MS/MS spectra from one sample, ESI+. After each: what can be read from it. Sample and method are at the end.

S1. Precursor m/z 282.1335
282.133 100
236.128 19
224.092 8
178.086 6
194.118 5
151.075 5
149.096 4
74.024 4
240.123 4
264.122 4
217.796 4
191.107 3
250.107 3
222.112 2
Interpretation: C14H20NO5+; most likely C14H19NO5 as [M+H]+. No structure assigned. Class: Carboxylic acids and derivatives. RT = 2.2 min.
Peak formulas, by exact mass: 282.133 = precursor | 250.107 = C13H16NO4+ | 240.123 = C12H18NO4+ | 236.128 = C13H18NO3+ | 224.092 = C11H14NO4+ | 222.112 = C12H16NO3+ | 194.118 = C11H16NO2+ | 191.107 = C12H15O2+ | 178.086 = C10H12NO2+ | 151.075 = C9H11O2+ | 149.096 = C10H13O+ | 74.024 = C2H4NO2+
Chance of each structure for C14H19NO5 [M+H]+: CC(=O)C=CC=C(C)C1CNC(C(=O)O)C1CC(=O)O (in silico) (0.22) | other (0.78)

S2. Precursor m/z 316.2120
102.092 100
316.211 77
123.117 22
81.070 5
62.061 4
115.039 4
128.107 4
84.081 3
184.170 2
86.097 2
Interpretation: C16H30NO5+; most likely C16H29NO5 as [M+H]+. No structure assigned. Class: Fatty Acyls. RT = 2.1 min.
Peak formulas, by exact mass: 316.211 = precursor | 123.117 = C9H15+ | 102.092 = C5H12NO+ | 81.070 = C6H9+ | 62.061 = C2H8NO+
Chance of each structure for C16H29NO5 [M+H]+: COC(=O)CCC(=O)OCCN1C(C)(C)CC(O)CC1(C)C (0.06) | CC1(C)CC(OC(=O)CCCC(=O)O)CC(C)(C)N1CCO (in silico) (0.03) | COC(=O)CCC(=O)OC1CC(C)(C)N(CCO)C(C)(C)C1 (in silico) (0.03) | other (0.88)

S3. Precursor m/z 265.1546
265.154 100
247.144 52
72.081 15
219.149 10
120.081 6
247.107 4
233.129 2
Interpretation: C14H21N2O3+; most likely C14H20N2O3 as [M+H]+. No structure assigned. Class: Carboxylic acids and derivatives. RT = 2.1 min.
Peak formulas, by exact mass: 265.154 = precursor | 247.144 = C14H19N2O2+ | 219.149 = C13H19N2O+ | 120.081 = C8H10N+ | 72.081 = C4H10N+

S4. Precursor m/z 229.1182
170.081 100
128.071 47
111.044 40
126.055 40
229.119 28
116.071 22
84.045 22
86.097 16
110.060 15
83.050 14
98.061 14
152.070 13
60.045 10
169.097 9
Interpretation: Ion formula probably C10H17N2O4+. RT = 2.1 min.
Peak formulas, by exact mass: 229.119 = precursor | 170.081 = C8H12NO3+ | 169.097 = C8H13N2O2+ | 152.070 = C8H10NO2+ | 128.071 = C6H10NO2+ | 126.055 = C6H8NO2+ | 116.071 = C5H10NO2+ | 111.044 = C6H7O2+ | 110.060 = C6H8NO+ | 98.061 = C5H8NO+ | 86.097 = C5H12N+ | 84.045 = C4H6NO+ | 83.050 = C5H7O+ | 60.045 = C2H6NO+
Chance of each structure for C10H16N2O4 [M+H]+: N,N'-diacetylhexanediamide, CC(=O)NC(=O)CCCCC(=O)NC(C)=O (0.16) | CC(=O)NC1COC2C(NC(C)=O)COC12 (0.05) | other (0.79)

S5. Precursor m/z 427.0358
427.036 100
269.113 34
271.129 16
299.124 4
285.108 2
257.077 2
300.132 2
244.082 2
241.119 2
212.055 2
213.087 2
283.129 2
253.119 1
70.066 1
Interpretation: No annotation. RT = 2.1 min

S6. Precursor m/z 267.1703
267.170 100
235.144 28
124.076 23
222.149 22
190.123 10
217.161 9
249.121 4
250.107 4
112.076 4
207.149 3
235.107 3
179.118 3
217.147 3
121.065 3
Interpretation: The ion is C14H23N2O3+. RT = 2.1 min.
Peak formulas, by exact mass: 267.170 = precursor | 235.144 = C13H19N2O2+ | 222.149 = C13H20NO2+ | 207.149 = C12H19N2O+ | 190.123 = C12H16NO+ | 179.118 = C10H15N2O+ | 124.076 = C7H10NO+ | 121.065 = C8H9O+ | 112.076 = C6H10NO+

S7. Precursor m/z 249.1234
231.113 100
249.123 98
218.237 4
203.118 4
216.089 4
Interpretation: The ion is C13H17N2O3+. RT = 2.1 min.
Peak formulas, by exact mass: 249.123 = precursor | 231.113 = C13H15N2O2+ | 203.118 = C12H15N2O+

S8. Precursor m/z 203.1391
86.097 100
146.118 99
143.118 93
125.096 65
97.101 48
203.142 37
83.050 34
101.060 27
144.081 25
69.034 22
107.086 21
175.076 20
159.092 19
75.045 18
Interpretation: The ion is C9H19N2O3+. Class: Carboxylic acids and derivatives. RT = 2.2 min.
Peak formulas, by exact mass: 203.142 = precursor | 146.118 = C7H16NO2+ | 143.118 = C7H15N2O+ | 125.096 = C8H13O+ | 107.086 = C8H11+ | 101.060 = C5H9O2+ | 97.101 = C7H13+ | 86.097 = C5H12N+ | 83.050 = C5H7O+ | 75.045 = C3H7O2+ | 69.034 = C4H5O+

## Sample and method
Source given for the study: environmental samples
Study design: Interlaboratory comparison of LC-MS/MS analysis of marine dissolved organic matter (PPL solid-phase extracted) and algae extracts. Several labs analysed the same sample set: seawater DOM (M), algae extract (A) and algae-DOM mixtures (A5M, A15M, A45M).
This injection: extract: PPL solid-phase extraction; method: laboratory 8; material: algae extract 5% in marine DOM
Project: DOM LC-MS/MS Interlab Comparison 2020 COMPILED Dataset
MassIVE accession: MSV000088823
